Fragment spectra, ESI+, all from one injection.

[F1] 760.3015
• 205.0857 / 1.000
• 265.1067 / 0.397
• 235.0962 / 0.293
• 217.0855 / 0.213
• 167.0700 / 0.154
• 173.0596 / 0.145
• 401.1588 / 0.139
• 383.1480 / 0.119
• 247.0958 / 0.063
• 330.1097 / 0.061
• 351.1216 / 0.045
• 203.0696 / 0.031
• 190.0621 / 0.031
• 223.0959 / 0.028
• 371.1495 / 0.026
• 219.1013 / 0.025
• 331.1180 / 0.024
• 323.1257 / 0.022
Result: Level 2: Eleutheroside E | C34H46O18 | [M+NH4]+ | COc1cc(C2OCC3C(c4cc(OC)c(OC5OC(CO)C(O)C(O)C5O)c(OC)c4)OCC23)cc(OC)c1OC1OC(CO)C(O)C(O)C1O Regioisomers cannot be ruled out by MS2. Observed at 216 s.
Assigned peaks: m/z 401.1588 C22H25O7+; m/z 383.1480 C22H23O6+; m/z 371.1495 C21H23O6+; m/z 351.1216 C21H19O5+; m/z 331.1180 C18H19O6+; m/z 265.1067 C14H17O5+; m/z 247.0958 C14H15O4+; m/z 235.0962 C13H15O4+; m/z 219.1013 C13H15O3+; m/z 217.0855 C13H13O3+; m/z 205.0857 C12H13O3+; m/z 203.0696 C12H11O3+; m/z 173.0596 C11H9O2+; m/z 167.0700 C9H11O3+

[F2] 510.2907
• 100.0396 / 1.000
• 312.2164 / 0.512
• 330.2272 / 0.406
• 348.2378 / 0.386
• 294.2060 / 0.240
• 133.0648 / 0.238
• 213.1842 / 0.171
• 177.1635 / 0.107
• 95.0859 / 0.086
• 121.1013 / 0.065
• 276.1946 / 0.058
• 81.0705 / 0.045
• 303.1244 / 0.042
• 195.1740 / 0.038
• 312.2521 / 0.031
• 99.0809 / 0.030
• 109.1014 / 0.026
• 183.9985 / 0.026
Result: The ion is C23H44NO11+. Class: Fatty Acyls. Estimated probability 0.99. Observed at 217 s.
Assigned peaks: m/z 348.2378 C17H34NO6+; m/z 330.2272 C17H32NO5+; m/z 312.2164 C17H30NO4+; m/z 213.1842 C13H25O2+; m/z 177.1635 C13H21+; m/z 133.0648 C9H9O+; m/z 121.1013 C9H13+; m/z 100.0396 C4H6NO2+; m/z 95.0859 C7H11+; m/z 81.0705 C6H9+

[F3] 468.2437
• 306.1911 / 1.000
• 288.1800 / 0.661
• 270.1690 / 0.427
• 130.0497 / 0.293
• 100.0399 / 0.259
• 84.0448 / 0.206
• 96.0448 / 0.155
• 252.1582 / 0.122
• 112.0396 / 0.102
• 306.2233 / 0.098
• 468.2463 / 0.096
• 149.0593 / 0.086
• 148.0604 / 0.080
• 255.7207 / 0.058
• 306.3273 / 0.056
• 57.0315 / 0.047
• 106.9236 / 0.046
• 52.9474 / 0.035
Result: The ion is C20H38NO11+. Estimated probability 0.98. Observed at 217 s.
Assigned peaks: m/z 468.2463 C20H38NO11+ (precursor); m/z 306.1911 C14H28NO6+; m/z 288.1800 C14H26NO5+; m/z 270.1690 C14H24NO4+; m/z 149.0593 C9H9O2+; m/z 148.0604 C5H10NO4+; m/z 130.0497 C5H8NO3+; m/z 112.0396 C5H6NO2+; m/z 100.0399 C4H6NO2+; m/z 96.0448 C5H6NO+; m/z 84.0448 C4H6NO+

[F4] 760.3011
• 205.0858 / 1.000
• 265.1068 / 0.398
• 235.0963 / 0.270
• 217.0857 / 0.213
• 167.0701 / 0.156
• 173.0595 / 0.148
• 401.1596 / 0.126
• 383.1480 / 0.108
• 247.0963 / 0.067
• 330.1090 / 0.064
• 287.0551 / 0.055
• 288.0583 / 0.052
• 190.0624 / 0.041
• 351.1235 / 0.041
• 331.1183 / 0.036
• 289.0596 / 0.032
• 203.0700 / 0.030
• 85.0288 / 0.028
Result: Level 2: Eleutheroside E | C34H46O18 | [M+NH4]+ | O1CC2C(c3cc(OC)c(OC4OC(CO)C(O)C(O)C4O)c(OC)c3)OCC2C1c1cc(OC)c(OC2OC(CO)C(O)C(O)C2O)c(OC)c1 No standard was run, so an isomer is possible. Observed at 218 s.
Assigned peaks: m/z 401.1596 C22H25O7+; m/z 383.1480 C22H23O6+; m/z 351.1235 C21H19O5+; m/z 331.1183 C18H19O6+; m/z 265.1068 C14H17O5+; m/z 247.0963 C14H15O4+; m/z 235.0963 C13H15O4+; m/z 217.0857 C13H13O3+; m/z 205.0858 C12H13O3+; m/z 203.0700 C12H11O3+; m/z 173.0595 C11H9O2+; m/z 167.0701 C9H11O3+

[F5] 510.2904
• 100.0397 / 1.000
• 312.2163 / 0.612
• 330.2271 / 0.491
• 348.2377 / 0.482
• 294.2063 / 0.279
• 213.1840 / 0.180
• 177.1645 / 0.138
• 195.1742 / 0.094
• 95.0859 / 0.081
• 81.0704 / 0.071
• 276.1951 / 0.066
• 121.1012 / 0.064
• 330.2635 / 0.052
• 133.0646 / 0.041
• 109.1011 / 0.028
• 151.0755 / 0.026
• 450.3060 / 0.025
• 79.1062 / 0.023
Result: The ion is C23H44NO11+. Class: Fatty Acyls. Estimated probability 0.99. Observed at 218 s.
Assigned peaks: m/z 348.2377 C17H34NO6+; m/z 330.2635 C18H36NO4+; m/z 330.2271 C17H32NO5+; m/z 312.2163 C17H30NO4+; m/z 276.1951 C17H26NO2+; m/z 213.1840 C13H25O2+; m/z 195.1742 C13H23O+; m/z 177.1645 C13H21+; m/z 133.0646 C9H9O+; m/z 121.1012 C9H13+; m/z 100.0397 C4H6NO2+; m/z 95.0859 C7H11+; m/z 81.0704 C6H9+

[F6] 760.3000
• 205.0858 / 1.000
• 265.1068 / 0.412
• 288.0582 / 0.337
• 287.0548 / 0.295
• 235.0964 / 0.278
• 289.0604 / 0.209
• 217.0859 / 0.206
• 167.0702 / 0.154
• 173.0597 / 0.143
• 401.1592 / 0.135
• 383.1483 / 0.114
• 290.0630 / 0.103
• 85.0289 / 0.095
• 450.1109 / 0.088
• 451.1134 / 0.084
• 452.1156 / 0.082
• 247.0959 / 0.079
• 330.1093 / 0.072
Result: Eleutheroside E, COc1cc(C2OCC3C(c4cc(OC)c(OC5OC(CO)C(O)C(O)C5O)c(OC)c4)OCC23)cc(OC)c1OC1OC(CO)C(O)C(O)C1O or a close isomer (C34H46O18, [M+NH4]+). Estimated probability 1.00. Observed at 219 s.
Assigned peaks: m/z 401.1592 C22H25O7+; m/z 383.1483 C22H23O6+; m/z 287.0548 C15H11O6+; m/z 265.1068 C14H17O5+; m/z 247.0959 C14H15O4+; m/z 235.0964 C13H15O4+; m/z 217.0859 C13H13O3+; m/z 205.0858 C12H13O3+; m/z 173.0597 C11H9O2+; m/z 167.0702 C9H11O3+; m/z 85.0289 C4H5O2+
Chance of each structure for C34H46O18 [M+NH4]+: Eleutheroside E, COc1cc(C2OCC3C(c4cc(OC)c(OC5OC(CO)C(O)C(O)C5O)c(OC)c4)OCC23)cc(OC)c1OC1OC(CO)C(O)C(O)C1O, p=0.25; none of these, p=0.75

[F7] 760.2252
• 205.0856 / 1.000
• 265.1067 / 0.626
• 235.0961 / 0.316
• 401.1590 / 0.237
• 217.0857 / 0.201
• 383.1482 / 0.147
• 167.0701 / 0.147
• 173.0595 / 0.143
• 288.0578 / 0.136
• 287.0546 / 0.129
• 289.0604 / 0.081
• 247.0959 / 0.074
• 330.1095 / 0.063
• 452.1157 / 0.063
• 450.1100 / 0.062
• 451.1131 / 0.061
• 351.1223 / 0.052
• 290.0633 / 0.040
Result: No annotation. Observed at 220 s.

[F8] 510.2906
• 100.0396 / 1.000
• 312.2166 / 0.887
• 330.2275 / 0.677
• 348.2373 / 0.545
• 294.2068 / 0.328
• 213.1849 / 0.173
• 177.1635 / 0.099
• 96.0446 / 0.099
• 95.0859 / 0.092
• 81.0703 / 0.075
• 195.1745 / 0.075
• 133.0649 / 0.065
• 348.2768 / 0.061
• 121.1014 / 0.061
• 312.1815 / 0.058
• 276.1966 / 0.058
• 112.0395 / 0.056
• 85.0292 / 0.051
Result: The ion is C23H44NO11+. Estimated probability 0.99. Observed at 221 s.
Assigned peaks: m/z 348.2373 C17H34NO6+; m/z 330.2275 C17H32NO5+; m/z 312.2166 C17H30NO4+; m/z 276.1966 C17H26NO2+; m/z 213.1849 C13H25O2+; m/z 195.1745 C13H23O+; m/z 177.1635 C13H21+; m/z 133.0649 C9H9O+; m/z 121.1014 C9H13+; m/z 112.0395 C5H6NO2+; m/z 100.0396 C4H6NO2+; m/z 96.0446 C5H6NO+; m/z 95.0859 C7H11+; m/z 85.0292 C4H5O2+; m/z 81.0703 C6H9+

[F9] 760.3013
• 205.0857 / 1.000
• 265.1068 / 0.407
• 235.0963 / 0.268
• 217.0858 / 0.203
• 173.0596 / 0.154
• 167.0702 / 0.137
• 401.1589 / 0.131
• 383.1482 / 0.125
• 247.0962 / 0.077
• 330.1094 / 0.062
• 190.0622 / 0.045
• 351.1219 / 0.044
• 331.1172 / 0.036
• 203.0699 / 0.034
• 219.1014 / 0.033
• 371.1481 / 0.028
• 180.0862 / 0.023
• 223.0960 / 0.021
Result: [M+NH4]+, C34H46O18, COc1cc(C2OCC3C(c4cc(OC)c(OC5OC(CO)C(O)C(O)C5O)c(OC)c4)OCC23)cc(OC)c1OC1OC(CO)C(O)C(O)C1O, Eleutheroside E [level 2] Stereochemistry is not determined. Observed at 221 s.
Assigned peaks: m/z 401.1589 C22H25O7+; m/z 383.1482 C22H23O6+; m/z 371.1481 C21H23O6+; m/z 351.1219 C21H19O5+; m/z 331.1172 C18H19O6+; m/z 265.1068 C14H17O5+; m/z 247.0962 C14H15O4+; m/z 235.0963 C13H15O4+; m/z 219.1014 C13H15O3+; m/z 217.0858 C13H13O3+; m/z 205.0857 C12H13O3+; m/z 203.0699 C12H11O3+; m/z 173.0596 C11H9O2+; m/z 167.0702 C9H11O3+

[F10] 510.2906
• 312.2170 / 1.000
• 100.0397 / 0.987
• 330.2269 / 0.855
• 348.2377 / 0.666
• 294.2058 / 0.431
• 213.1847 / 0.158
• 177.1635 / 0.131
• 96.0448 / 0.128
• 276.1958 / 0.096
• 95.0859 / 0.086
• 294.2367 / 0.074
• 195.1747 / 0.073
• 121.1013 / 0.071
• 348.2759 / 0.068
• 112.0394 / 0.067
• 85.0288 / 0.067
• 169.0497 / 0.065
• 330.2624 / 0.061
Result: The ion is C23H44NO11+. Estimated probability 0.99. Observed at 222 s.
Assigned peaks: m/z 348.2377 C17H34NO6+; m/z 330.2269 C17H32NO5+; m/z 312.2170 C17H30NO4+; m/z 276.1958 C17H26NO2+; m/z 213.1847 C13H25O2+; m/z 195.1747 C13H23O+; m/z 177.1635 C13H21+; m/z 169.0497 C8H9O4+; m/z 121.1013 C9H13+; m/z 112.0394 C5H6NO2+; m/z 100.0397 C4H6NO2+; m/z 96.0448 C5H6NO+; m/z 95.0859 C7H11+; m/z 85.0288 C4H5O2+

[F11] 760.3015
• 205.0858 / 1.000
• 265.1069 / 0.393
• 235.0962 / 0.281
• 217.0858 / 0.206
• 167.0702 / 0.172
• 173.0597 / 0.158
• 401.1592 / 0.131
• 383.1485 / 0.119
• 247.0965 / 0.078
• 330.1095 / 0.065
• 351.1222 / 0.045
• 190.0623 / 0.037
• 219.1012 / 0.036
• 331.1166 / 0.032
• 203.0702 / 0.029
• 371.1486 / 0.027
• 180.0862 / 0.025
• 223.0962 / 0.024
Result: Putatively Eleutheroside E (C34H46O18, [M+NH4]+): COc1cc(C2OCC3C(c4cc(OC)c(OC5OC(CO)C(O)C(O)C5O)c(OC)c4)OCC23)cc(OC)c1OC1OC(CO)C(O)C(O)C1O No standard was run, so an isomer is possible. Observed at 223 s.
Assigned peaks: m/z 401.1592 C22H25O7+; m/z 383.1485 C22H23O6+; m/z 371.1486 C21H23O6+; m/z 351.1222 C21H19O5+; m/z 331.1166 C18H19O6+; m/z 265.1069 C14H17O5+; m/z 247.0965 C14H15O4+; m/z 235.0962 C13H15O4+; m/z 219.1012 C13H15O3+; m/z 217.0858 C13H13O3+; m/z 205.0858 C12H13O3+; m/z 203.0702 C12H11O3+; m/z 173.0597 C11H9O2+; m/z 167.0702 C9H11O3+

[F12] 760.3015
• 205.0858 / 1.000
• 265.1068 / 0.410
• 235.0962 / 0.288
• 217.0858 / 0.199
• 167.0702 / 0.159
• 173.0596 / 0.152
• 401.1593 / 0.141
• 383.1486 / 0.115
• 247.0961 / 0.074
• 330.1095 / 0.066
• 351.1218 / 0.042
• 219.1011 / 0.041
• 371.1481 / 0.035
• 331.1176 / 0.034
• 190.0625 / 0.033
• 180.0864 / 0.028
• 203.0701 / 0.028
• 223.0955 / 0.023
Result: C34H46O18, seen as [M+NH4]+. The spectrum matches Eleutheroside E, COc1cc(C2OCC3C(c4cc(OC)c(OC5OC(CO)C(O)C(O)C5O)c(OC)c4)OCC23)cc(OC)c1OC1OC(CO)C(O)C(O)C1O (MSI level 2). Isomers are not excluded. Observed at 224 s.
Assigned peaks: m/z 401.1593 C22H25O7+; m/z 383.1486 C22H23O6+; m/z 371.1481 C21H23O6+; m/z 351.1218 C21H19O5+; m/z 331.1176 C18H19O6+; m/z 265.1068 C14H17O5+; m/z 247.0961 C14H15O4+; m/z 235.0962 C13H15O4+; m/z 219.1011 C13H15O3+; m/z 217.0858 C13H13O3+; m/z 205.0858 C12H13O3+; m/z 203.0701 C12H11O3+; m/z 173.0596 C11H9O2+; m/z 167.0702 C9H11O3+

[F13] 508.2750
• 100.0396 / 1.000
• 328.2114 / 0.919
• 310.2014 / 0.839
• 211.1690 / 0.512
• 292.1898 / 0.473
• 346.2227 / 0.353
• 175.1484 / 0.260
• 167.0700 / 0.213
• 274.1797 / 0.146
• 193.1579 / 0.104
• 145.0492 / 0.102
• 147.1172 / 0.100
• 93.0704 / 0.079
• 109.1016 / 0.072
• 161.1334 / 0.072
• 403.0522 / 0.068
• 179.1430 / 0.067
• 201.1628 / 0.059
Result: The ion is C23H42NO11+. Estimated probability 0.97. Observed at 224 s.
Assigned peaks: m/z 346.2227 C17H32NO6+; m/z 328.2114 C17H30NO5+; m/z 310.2014 C17H28NO4+; m/z 274.1797 C17H24NO2+; m/z 211.1690 C13H23O2+; m/z 193.1579 C13H21O+; m/z 179.1430 C12H19O+; m/z 175.1484 C13H19+; m/z 167.0700 C9H11O3+; m/z 161.1334 C12H17+; m/z 147.1172 C11H15+; m/z 145.0492 C6H9O4+; m/z 109.1016 C8H13+; m/z 100.0396 C4H6NO2+; m/z 93.0704 C7H9+

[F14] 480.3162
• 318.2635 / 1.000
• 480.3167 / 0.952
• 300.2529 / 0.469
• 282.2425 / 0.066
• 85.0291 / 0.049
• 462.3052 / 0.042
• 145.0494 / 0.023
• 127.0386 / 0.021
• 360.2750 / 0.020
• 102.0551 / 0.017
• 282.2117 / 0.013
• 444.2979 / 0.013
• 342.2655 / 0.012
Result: Likely formula C23H45NO9 ([M+H]+, ion C23H46NO9+). Estimated probability 0.89. Observed at 224 s.
Assigned peaks: m/z 480.3167 C23H46NO9+ (precursor); m/z 462.3052 C23H44NO8+ loss of H2O; m/z 318.2635 C17H36NO4+; m/z 300.2529 C17H34NO3+; m/z 282.2425 C17H32NO2+; m/z 85.0291 C4H5O2+

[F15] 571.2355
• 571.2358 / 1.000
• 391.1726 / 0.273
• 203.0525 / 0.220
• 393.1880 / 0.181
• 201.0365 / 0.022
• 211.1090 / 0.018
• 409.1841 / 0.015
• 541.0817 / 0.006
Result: Likely formula C25H40O13 ([M+Na]+, ion C25H40NaO13+). Estimated probability 0.99. Observed at 225 s.
Assigned peaks: m/z 571.2358 C25H40NaO13+ (precursor); m/z 409.1841 C19H30NaO8+; m/z 393.1880 C19H30NaO7+; m/z 391.1726 C19H28NaO7+; m/z 211.1090 C13H16NaO+; m/z 203.0525 C6H12NaO6+; m/z 201.0365 C6H10NaO6+
Chance of each structure for C25H40O13 [M+Na]+: CC(C=CC1C(COC2OC(CO)C(O)C(O)C2O)=CC(=O)CC1(C)C)OC1OC(CO)C(O)C(O)C1O, p=0.10; none of these, p=0.90

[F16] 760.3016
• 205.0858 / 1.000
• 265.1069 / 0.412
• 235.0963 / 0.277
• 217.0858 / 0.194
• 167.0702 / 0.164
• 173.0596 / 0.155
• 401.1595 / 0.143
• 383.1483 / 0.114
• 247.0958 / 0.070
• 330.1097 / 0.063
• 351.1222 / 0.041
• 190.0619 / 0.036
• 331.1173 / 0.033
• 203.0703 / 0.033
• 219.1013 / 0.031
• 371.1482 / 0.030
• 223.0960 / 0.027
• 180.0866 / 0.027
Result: [M+NH4]+, C34H46O18, COc1cc(C2OCC3C(c4cc(OC)c(OC5OC(CO)C(O)C(O)C5O)c(OC)c4)OCC23)cc(OC)c1OC1OC(CO)C(O)C(O)C1O, Eleutheroside E [level 2] Regioisomers cannot be ruled out by MS2. Observed at 225 s.
Assigned peaks: m/z 401.1595 C22H25O7+; m/z 383.1483 C22H23O6+; m/z 371.1482 C21H23O6+; m/z 351.1222 C21H19O5+; m/z 331.1173 C18H19O6+; m/z 265.1069 C14H17O5+; m/z 247.0958 C14H15O4+; m/z 235.0963 C13H15O4+; m/z 219.1013 C13H15O3+; m/z 217.0858 C13H13O3+; m/z 205.0858 C12H13O3+; m/z 203.0703 C12H11O3+; m/z 173.0596 C11H9O2+; m/z 167.0702 C9H11O3+

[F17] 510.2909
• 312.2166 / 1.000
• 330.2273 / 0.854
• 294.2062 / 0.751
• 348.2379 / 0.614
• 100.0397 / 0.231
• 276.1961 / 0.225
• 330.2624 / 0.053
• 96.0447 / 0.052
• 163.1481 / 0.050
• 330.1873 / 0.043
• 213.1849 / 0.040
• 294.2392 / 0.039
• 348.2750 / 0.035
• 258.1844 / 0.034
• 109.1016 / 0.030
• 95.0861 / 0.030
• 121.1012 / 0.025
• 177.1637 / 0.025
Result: The ion is C23H44NO11+. Class: Fatty Acyls. Estimated probability 0.99. Observed at 225 s.
Assigned peaks: m/z 348.2379 C17H34NO6+; m/z 330.2273 C17H32NO5+; m/z 312.2166 C17H30NO4+; m/z 276.1961 C17H26NO2+; m/z 213.1849 C13H25O2+; m/z 163.1481 C12H19+; m/z 100.0397 C4H6NO2+; m/z 96.0447 C5H6NO+

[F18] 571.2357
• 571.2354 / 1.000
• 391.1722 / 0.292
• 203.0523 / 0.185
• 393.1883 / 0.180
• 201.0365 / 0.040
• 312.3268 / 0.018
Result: Likely formula C25H40O13 ([M+Na]+, ion C25H40NaO13+). Estimated probability 0.99. Observed at 226 s.
Assigned peaks: m/z 571.2354 C25H40NaO13+ (precursor); m/z 393.1883 C19H30NaO7+; m/z 391.1722 C19H28NaO7+; m/z 203.0523 C6H12NaO6+; m/z 201.0365 C6H10NaO6+
Chance of each structure for C25H40O13 [M+Na]+: CC(C=CC1C(COC2OC(CO)C(O)C(O)C2O)=CC(=O)CC1(C)C)OC1OC(CO)C(O)C(O)C1O, p=0.10; none of these, p=0.90

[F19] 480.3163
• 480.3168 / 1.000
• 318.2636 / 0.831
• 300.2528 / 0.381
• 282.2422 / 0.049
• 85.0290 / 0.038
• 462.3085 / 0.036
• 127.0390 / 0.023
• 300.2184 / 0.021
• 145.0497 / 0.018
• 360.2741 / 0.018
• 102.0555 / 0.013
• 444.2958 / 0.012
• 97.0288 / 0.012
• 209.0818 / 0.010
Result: The ion is C23H46NO9+. Estimated probability 0.97. Observed at 226 s.
Assigned peaks: m/z 480.3168 C23H46NO9+ (precursor); m/z 318.2636 C17H36NO4+; m/z 300.2528 C17H34NO3+; m/z 282.2422 C17H32NO2+; m/z 85.0290 C4H5O2+

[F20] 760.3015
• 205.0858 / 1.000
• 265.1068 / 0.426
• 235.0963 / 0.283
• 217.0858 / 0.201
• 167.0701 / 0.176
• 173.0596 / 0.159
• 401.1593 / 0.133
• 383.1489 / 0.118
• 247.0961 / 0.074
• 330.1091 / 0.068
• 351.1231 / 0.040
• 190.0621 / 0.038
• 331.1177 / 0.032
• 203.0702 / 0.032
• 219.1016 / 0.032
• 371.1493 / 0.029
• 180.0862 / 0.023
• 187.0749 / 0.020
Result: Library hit: Eleutheroside E; C34H46O18; [M+NH4]+; COc1cc(C2OCC3C(c4cc(OC)c(OC5OC(CO)C(O)C(O)C5O)c(OC)c4)OCC23)cc(OC)c1OC1OC(CO)C(O)C(O)C1O. Regioisomers cannot be ruled out by MS2. Observed at 226 s.
Assigned peaks: m/z 401.1593 C22H25O7+; m/z 383.1489 C22H23O6+; m/z 371.1493 C21H23O6+; m/z 351.1231 C21H19O5+; m/z 331.1177 C18H19O6+; m/z 265.1068 C14H17O5+; m/z 247.0961 C14H15O4+; m/z 235.0963 C13H15O4+; m/z 219.1016 C13H15O3+; m/z 217.0858 C13H13O3+; m/z 205.0858 C12H13O3+; m/z 203.0702 C12H11O3+; m/z 173.0596 C11H9O2+; m/z 167.0701 C9H11O3+

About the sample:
Species: Arisaema triphyllum
Acquired on: Orbitrap Fusion
Run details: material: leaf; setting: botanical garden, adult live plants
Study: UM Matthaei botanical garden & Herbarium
Keywords: Plant peptides
